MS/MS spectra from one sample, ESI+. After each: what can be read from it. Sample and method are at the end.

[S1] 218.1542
* [119.049, 1000] (C8H7O+)
* [218.154, 859] (C14H20NO+ (precursor))
* [164.107, 358] (C10H14NO+)
* [146.096, 38]
* [118.065, 32]
Interpretation: Likely formula C14H19NO ([M+H]+, ion C14H20NO+). Confidence 0.98. tR 568 s.

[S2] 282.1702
* [189.112, 1000] (C9H17O4+)
* [125.096, 849] (C8H13O+)
* [265.144, 655] (C15H21O4+)
* [97.101, 635] (C7H13+)
* [171.102, 614] (C9H15O3+)
* [107.086, 219] (C8H11+)
* [247.170, 140]
* [83.086, 124] (C6H11+)
* [135.081, 113] (C9H11O+)
* [265.180, 111]
* [81.070, 105] (C6H9+)
* [153.092, 100] (C9H13O2+)
* [247.133, 96] (C15H19O3+)
* [109.101, 82] (C8H13+)
* [219.174, 65]
* [79.055, 63] (C6H7+)
* [121.029, 59] (C7H5O2+)
* [95.086, 57] (C7H11+)
* [240.269, 56]
* [241.162, 55]
* [93.070, 53] (C7H9+)
* [219.138, 53] (C14H19O2+)
Interpretation: Likely formula C15H20O4 ([M+NH4]+, ion C15H24NO4+). Confidence 0.99. tR 571 s.

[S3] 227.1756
* [100.112, 1000] (C6H14N+)
* [227.176, 491] (C12H23N2O2+ (precursor))
* [209.165, 336] (C12H21N2O+)
* [90.977, 60]
* [83.086, 44] (C6H11+)
Interpretation: Composition C12H23N2O2+; not identified further. Confidence 1.00. tR 574 s.

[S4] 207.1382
* [149.096, 1000] (C10H13O+)
* [107.086, 532] (C8H11+)
* [85.065, 447] (C5H9O+)
* [147.117, 328] (C11H15+)
* [207.138, 315] (C13H19O2+ (precursor))
* [149.133, 222] (C11H17+)
* [95.049, 149] (C6H7O+)
* [121.101, 143] (C9H13+)
* [105.070, 137] (C8H9+)
* [93.070, 134] (C7H9+)
* [119.086, 131] (C9H11+)
* [151.076, 128] (C9H11O2+)
* [189.127, 119] (C13H17O+)
* [189.164, 117]
* [133.101, 116] (C10H13+)
* [161.133, 103] (C12H17+)
* [131.086, 95] (C10H11+)
* [80.948, 92]
* [111.081, 88] (C7H11O+)
* [91.054, 85] (C7H7+)
* [109.065, 74] (C7H9O+)
* [95.086, 71] (C7H11+)
Interpretation: Composition C13H19O2+; not identified further. Confidence 1.00. tR 574 s.

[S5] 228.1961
* [95.086, 1000] (C7H11+)
* [100.112, 829] (C6H14N+)
* [175.148, 779] (C13H19+)
* [101.115, 735]
* [109.101, 610] (C8H13+)
* [210.168, 522]
* [228.197, 469] (C13H26NO2+ (precursor))
* [88.076, 468] (C4H10NO+)
* [81.070, 420] (C6H9+)
* [83.086, 379] (C6H11+)
* [193.159, 327] (C13H21O+)
* [97.101, 312] (C7H13+)
* [133.101, 268] (C10H13+)
* [119.086, 228] (C9H11+)
* [163.965, 159]
* [119.976, 157]
* [93.070, 137] (C7H9+)
* [147.117, 134] (C11H15+)
* [111.080, 117] (C7H11O+)
* [151.148, 116] (C11H19+)
* [97.065, 109] (C6H9O+)
* [211.169, 101]
Interpretation: Composition C13H26NO2+; not identified further. Confidence 1.00. tR 574 s.

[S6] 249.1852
* [249.185, 1000] (C16H25O2+ (precursor))
* [173.133, 460] (C13H17+)
* [231.175, 422] (C16H23O+)
* [189.164, 350] (C14H21+)
* [119.086, 338] (C9H11+)
* [139.112, 296] (C9H15O+)
* [133.101, 281] (C10H13+)
* [121.101, 204] (C9H13+)
* [111.081, 179] (C7H11O+)
* [203.180, 155] (C15H23+)
* [147.117, 151] (C11H15+)
* [187.148, 129] (C14H19+)
* [213.164, 112] (C16H21+)
* [95.086, 105] (C7H11+)
* [109.101, 103] (C8H13+)
* [107.086, 96] (C8H11+)
* [175.112, 81] (C12H15O+)
* [193.122, 68] (C12H17O2+)
* [171.117, 64] (C13H15+)
* [189.128, 61] (C13H17O+)
* [161.133, 58] (C12H17+)
* [105.070, 58] (C8H9+)
Interpretation: Composition C16H25O2+; not identified further. Confidence 1.00. tR 575 s.

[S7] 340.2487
* [95.086, 1000] (C7H11+)
* [113.096, 989] (C7H13O+)
* [159.102, 371] (C8H15O3+)
* [141.091, 314] (C8H13O2+)
* [305.211, 294] (C19H29O3+)
* [287.201, 216] (C19H27O2+)
* [165.128, 146] (C11H17O+)
* [181.123, 78] (C11H17O2+)
* [323.221, 75]
* [269.190, 55] (C19H25O+)
* [123.080, 53] (C8H11O+)
* [209.117, 43] (C12H17O3+)
* [161.096, 41] (C11H13O+)
* [245.191, 40]
* [133.101, 40]
* [241.196, 38]
* [259.207, 38]
* [121.101, 36]
* [149.024, 35]
* [107.086, 31]
* [109.101, 31]
Interpretation: Composition C19H34NO4+; not identified further. Confidence 1.00. tR 577 s.

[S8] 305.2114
* [287.200, 1000] (C19H27O2+)
* [305.211, 971] (C19H29O3+ (precursor))
* [95.086, 767] (C7H11+)
* [245.190, 441] (C17H25O+)
* [269.191, 405] (C19H25O+)
* [199.170, 403] (C12H23O2+)
* [81.070, 392] (C6H9+)
* [85.065, 388] (C5H9O+)
* [107.085, 345] (C8H11+)
* [288.169, 344]
* [109.101, 338] (C8H13+)
* [115.075, 306] (C6H11O2+)
* [119.086, 283] (C9H11+)
* [259.207, 282] (C18H27O+)
* [259.170, 269] (C17H23O2+)
* [227.180, 262] (C17H23+)
* [145.102, 260] (C11H13+)
* [159.117, 259] (C12H15+)
* [133.101, 256] (C10H13+)
* [135.080, 246] (C9H11O+)
* [131.086, 233] (C10H11+)
* [123.117, 231] (C9H15+)
Interpretation: Composition C19H29O3+; not identified further. Confidence 1.00. Co-elutes with S7, which gives this ion as a fragment: possibly formed in the source. tR 579 s.

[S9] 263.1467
* [263.146, 1000] (C16H23OS+ (precursor))
* [175.058, 323] (C11H11S+)
* [189.073, 209] (C12H13S+)
* [203.089, 116] (C13H15S+)
* [161.042, 79] (C10H9S+)
* [83.086, 72] (C6H11+)
* [163.058, 64] (C10H11S+)
* [151.058, 43] (C9H11S+)
* [245.134, 42]
* [177.074, 40] (C11H13S+)
* [89.060, 39]
* [217.105, 38] (C14H17S+)
* [157.101, 34] (C12H13+)
* [149.042, 32] (C9H9S+)
* [97.101, 31] (C7H13+)
* [212.156, 29]
* [95.086, 26] (C7H11+)
* [245.190, 26]
* [107.086, 25] (C8H11+)
* [121.101, 24] (C9H13+)
* [203.143, 24] (C14H19O+)
* [137.096, 23] (C9H13O+)
Interpretation: Likely formula C16H22OS ([M+H]+, ion C16H23OS+). Confidence 0.80. tR 581 s.
Possible structures for C16H22OS [M+H]+ (probability): CC1(C)CCCC2(C)c3ccccc3S(=O)CC12 (in silico) 0.11; not listed 0.89

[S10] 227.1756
* [100.112, 1000] (C6H14N+)
* [227.177, 482] (C12H23N2O2+ (precursor))
* [209.165, 341] (C12H21N2O+)
* [186.185, 115]
* [90.977, 61]
* [83.086, 39]
Interpretation: Composition C12H23N2O2+; not identified further. Confidence 1.00. tR 581 s.

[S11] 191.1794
* [135.117, 1000] (C10H15+)
* [161.133, 741] (C12H17+)
* [107.086, 559] (C8H11+)
* [119.086, 411] (C9H11+)
* [121.101, 340] (C9H13+)
* [93.070, 250] (C7H9+)
* [159.117, 218]
* [191.179, 211] (C14H23+ (precursor))
* [91.054, 182] (C7H7+)
* [83.086, 171] (C6H11+)
* [105.070, 164] (C8H9+)
* [133.101, 138] (C10H13+)
* [149.133, 121] (C11H17+)
* [131.086, 109]
* [95.086, 93] (C7H11+)
* [109.101, 77] (C8H13+)
* [173.133, 64]
* [135.081, 63]
* [79.055, 60] (C6H7+)
* [109.065, 53]
* [117.070, 53]
* [120.094, 51]
Interpretation: Composition C14H23+; not identified further. Possibly formed in the source. Confidence 1.00. tR 583 s.

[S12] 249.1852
* [249.185, 1000] (C16H25O2+ (precursor))
* [231.175, 368] (C16H23O+)
* [189.164, 325] (C14H21+)
* [191.143, 256] (C13H19O+)
* [173.133, 246] (C13H17+)
* [133.101, 177] (C10H13+)
* [119.086, 142] (C9H11+)
* [207.174, 139] (C14H23O+)
* [213.164, 135] (C16H21+)
* [147.117, 120] (C11H15+)
* [95.086, 115] (C7H11+)
* [189.128, 107] (C13H17O+)
* [121.101, 104] (C9H13+)
* [175.112, 101] (C12H15O+)
* [205.159, 99] (C14H21O+)
* [107.086, 84] (C8H11+)
* [171.117, 71] (C13H15+)
* [207.138, 69] (C13H19O2+)
* [203.179, 61] (C15H23+)
* [147.081, 60] (C10H11O+)
* [161.133, 58] (C12H17+)
* [109.101, 58] (C8H13+)
Interpretation: Composition C16H25O2+; not identified further. Confidence 1.00. tR 584 s.

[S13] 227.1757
* [100.112, 1000] (C6H14N+)
* [227.176, 508] (C12H23N2O2+ (precursor))
* [209.165, 316] (C12H21N2O+)
* [186.185, 153]
* [90.977, 93]
* [83.086, 50] (C6H11+)
* [109.101, 43] (C8H13+)
* [95.086, 41] (C7H11+)
* [123.117, 38]
* [135.117, 35]
* [151.148, 33]
* [191.180, 30]
Interpretation: Composition C12H23N2O2+; not identified further. Confidence 1.00. tR 595 s.

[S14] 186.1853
* [186.185, 1000] (C11H24NO+ (precursor))
* [116.107, 271] (C6H14NO+)
* [98.097, 84] (C6H12N+)
* [115.123, 59]
* [81.070, 52] (C6H9+)
* [100.112, 37] (C6H14N+)
* [117.980, 33]
* [116.973, 31]
* [130.023, 31]
* [123.117, 27] (C9H15+)
* [114.956, 27]
* [151.076, 22]
* [139.987, 22]
* [122.978, 22]
* [161.971, 19]
* [151.111, 18]
* [141.139, 18]
* [109.064, 16]
Interpretation: Likely formula C11H23NO ([M+H]+, ion C11H24NO+). Confidence 0.96. tR 597 s.
Possible structures for C11H23NO [M+H]+ (probability): 4-methyl-N-(2-methylbutyl)pentanamide, CCC(C)CNC(=O)CCC(C)C 0.11; not listed 0.89

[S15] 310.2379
* [257.190, 1000] (C18H25O+)
* [217.159, 695] (C15H21O+)
* [149.024, 662]
* [293.211, 630] (C18H29O3+)
* [203.107, 467]
* [131.086, 394] (C10H11+)
* [139.016, 333]
* [275.201, 298] (C18H27O2+)
* [197.058, 129]
* [198.061, 125]
* [140.019, 93]
* [229.195, 92] (C17H25+)
* [293.176, 89]
* [215.180, 80] (C16H23+)
* [98.984, 77]
* [239.179, 75] (C18H23+)
* [117.091, 71] (C6H13O2+)
* [187.148, 68]
* [269.194, 67]
* [109.101, 52] (C8H13+)
* [145.101, 51] (C11H13+)
* [219.066, 50]
Interpretation: Composition C18H32NO3+; not identified further. Confidence 0.99. tR 597 s.

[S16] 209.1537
* [209.154, 1000] (C13H21O2+ (precursor))
* [107.086, 120] (C8H11+)
* [93.070, 96] (C7H9+)
* [135.117, 92] (C10H15+)
* [149.132, 87] (C11H17+)
* [95.086, 86] (C7H11+)
* [121.102, 74] (C9H13+)
* [109.102, 66] (C8H13+)
* [191.143, 64] (C13H19O+)
* [133.101, 60] (C10H13+)
* [173.132, 60] (C13H17+)
* [163.148, 56] (C12H19+)
* [131.086, 54] (C10H11+)
* [81.070, 50] (C6H9+)
* [125.096, 46] (C8H13O+)
* [181.101, 42]
* [135.080, 40] (C9H11O+)
* [177.127, 39] (C12H17O+)
* [153.091, 39] (C9H13O2+)
* [159.117, 39] (C12H15+)
* [151.112, 35] (C10H15O+)
* [82.945, 34]
Interpretation: Composition C13H21O2+; not identified further. Confidence 1.00. tR 598 s.

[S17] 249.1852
* [249.185, 1000] (C16H25O2+ (precursor))
* [213.164, 411] (C16H21+)
* [231.174, 233] (C16H23O+)
* [163.148, 153] (C12H19+)
* [203.180, 151] (C15H23+)
* [173.133, 115] (C13H17+)
* [147.117, 115] (C11H15+)
* [133.101, 111] (C10H13+)
* [189.164, 106] (C14H21+)
* [207.174, 95] (C14H23O+)
* [177.164, 83] (C13H21+)
* [107.086, 81] (C8H11+)
* [221.190, 80] (C15H25O+)
* [161.133, 75] (C12H17+)
* [165.127, 71] (C11H17O+)
* [95.086, 66] (C7H11+)
* [171.117, 64] (C13H15+)
* [121.101, 60] (C9H13+)
* [109.101, 44] (C8H13+)
* [81.070, 40] (C6H9+)
* [135.117, 31] (C10H15+)
* [119.086, 31] (C9H11+)
Interpretation: Likely formula C16H24O2 ([M+H]+, ion C16H25O2+). Confidence 0.77. tR 599 s.

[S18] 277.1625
* [277.162, 1000] (C17H25OS+ (precursor))
* [189.074, 201] (C12H13S+)
* [175.058, 117] (C11H11S+)
* [203.089, 106] (C13H15S+)
* [97.101, 58] (C7H13+)
* [161.042, 56] (C10H9S+)
* [217.105, 51] (C14H17S+)
* [83.086, 44] (C6H11+)
* [163.058, 37] (C10H11S+)
* [177.074, 36] (C11H13S+)
* [149.042, 35] (C9H9S+)
* [153.037, 26] (C8H9OS+)
* [191.089, 24] (C12H15S+)
* [95.086, 23] (C7H11+)
* [259.206, 22]
* [167.053, 18] (C9H11OS+)
* [231.120, 17] (C15H19S+)
* [121.101, 16] (C9H13+)
* [259.151, 16] (C17H23S+)
* [151.058, 16] (C9H11S+)
* [185.133, 14] (C14H17+)
* [89.060, 14]
Interpretation: Composition C17H25OS+; not identified further. Confidence 0.91. tR 600 s.

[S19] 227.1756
* [100.112, 1000] (C6H14N+)
* [227.176, 482] (C12H23N2O2+ (precursor))
* [209.165, 325] (C12H21N2O+)
* [95.086, 100] (C7H11+)
* [109.101, 94] (C8H13+)
* [90.977, 93]
* [83.086, 72] (C6H11+)
* [81.070, 54] (C6H9+)
* [135.117, 49] (C10H15+)
* [191.179, 37]
* [121.101, 37]
Interpretation: Composition C12H23N2O2+; not identified further. Confidence 1.00. tR 601 s.

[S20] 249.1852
* [249.185, 1000] (C16H25O2+ (precursor))
* [213.164, 314] (C16H21+)
* [231.175, 234] (C16H23O+)
* [203.180, 153] (C15H23+)
* [163.148, 153] (C12H19+)
* [189.164, 137] (C14H21+)
* [133.101, 130] (C10H13+)
* [147.117, 125] (C11H15+)
* [173.133, 108] (C13H17+)
* [107.086, 105] (C8H11+)
* [95.086, 87] (C7H11+)
* [207.175, 86] (C14H23O+)
* [221.190, 82] (C15H25O+)
* [177.164, 77] (C13H21+)
* [121.101, 76] (C9H13+)
* [161.133, 75] (C12H17+)
* [171.117, 67] (C13H15+)
* [165.128, 66] (C11H17O+)
* [109.101, 63] (C8H13+)
* [81.070, 54] (C6H9+)
* [119.086, 49] (C9H11+)
* [135.117, 42] (C10H15+)
Interpretation: Composition C16H25O2+; not identified further. Confidence 1.00. tR 605 s.

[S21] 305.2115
* [119.086, 1000] (C9H11+)
* [199.169, 461] (C12H23O2+)
* [305.216, 302]
* [287.201, 166] (C19H27O2+)
* [263.143, 152]
* [141.128, 116] (C9H17O+)
* [147.081, 89] (C10H11O+)
* [165.091, 88] (C10H13O2+)
* [123.117, 81] (C9H15+)
* [259.206, 60] (C18H27O+)
* [95.086, 57] (C7H11+)
* [241.196, 54] (C18H25+)
* [133.101, 49] (C10H13+)
* [121.101, 48] (C9H13+)
* [81.070, 48] (C6H9+)
* [107.086, 43] (C8H11+)
* [105.070, 43] (C8H9+)
* [245.190, 42] (C17H25O+)
* [90.977, 42]
* [109.101, 40]
* [185.133, 38]
* [229.159, 37]
Interpretation: Composition C19H29O3+; not identified further. Confidence 1.00. tR 608 s.

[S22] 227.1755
* [100.112, 1000] (C6H14N+)
* [227.177, 486] (C12H23N2O2+ (precursor))
* [209.165, 356] (C12H21N2O+)
* [85.065, 134] (C5H9O+)
* [90.977, 128]
* [167.143, 78] (C11H19O+)
* [109.101, 61] (C8H13+)
* [135.117, 47] (C10H15+)
* [83.086, 46] (C6H11+)
* [95.086, 39]
Interpretation: Composition C12H23N2O2+; not identified further. Confidence 1.00. tR 611 s.

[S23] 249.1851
* [95.086, 1000] (C7H11+)
* [249.185, 360] (C16H25O2+ (precursor))
* [123.081, 257] (C8H11O+)
* [81.070, 111] (C6H9+)
* [213.164, 89] (C16H21+)
* [231.175, 62] (C16H23O+)
* [203.180, 53] (C15H23+)
* [79.055, 46] (C6H7+)
* [189.164, 45] (C14H21+)
* [93.070, 45] (C7H9+)
* [133.101, 44] (C10H13+)
* [163.148, 42] (C12H19+)
* [147.117, 40]
* [107.086, 40]
* [95.049, 36]
* [173.133, 34]
* [207.175, 33]
* [121.101, 32]
* [105.070, 31]
Interpretation: Composition C16H25O2+; not identified further. Confidence 1.00. tR 613 s.

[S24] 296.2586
* [279.232, 1000] (C18H31O2+)
* [95.086, 525] (C7H11+)
* [81.070, 471] (C6H9+)
* [109.101, 338] (C8H13+)
* [135.117, 247] (C10H15+)
* [261.222, 245] (C18H29O+)
* [296.260, 239] (C18H34NO2+ (precursor))
* [121.101, 230] (C9H13+)
* [93.070, 203] (C7H9+)
* [107.086, 189] (C8H11+)
* [123.117, 180] (C9H15+)
* [243.211, 175] (C18H27+)
* [113.096, 168] (C7H13O+)
* [153.128, 162] (C10H17O+)
* [85.101, 153] (C6H13+)
* [133.101, 151] (C10H13+)
* [149.133, 148] (C11H17+)
* [83.086, 124] (C6H11+)
* [125.096, 107] (C8H13O+)
* [141.127, 100] (C9H17O+)
* [147.117, 96] (C11H15+)
* [161.133, 92] (C12H17+)
Interpretation: Composition C18H34NO2+; not identified further. Confidence 1.00. tR 615 s.

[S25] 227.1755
* [100.112, 1000] (C6H14N+)
* [227.176, 492] (C12H23N2O2+ (precursor))
* [209.165, 331] (C12H21N2O+)
* [90.977, 163]
* [83.086, 39]
Interpretation: Composition C12H23N2O2+; not identified further. Confidence 1.00. tR 617 s.

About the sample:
Source given for the study: environmental samples
Acquired on: Q Exactive
Run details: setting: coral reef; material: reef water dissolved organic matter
Title: Moorea2021 Diel PearlJam Recharge
Keywords: Coral reefs, DOM
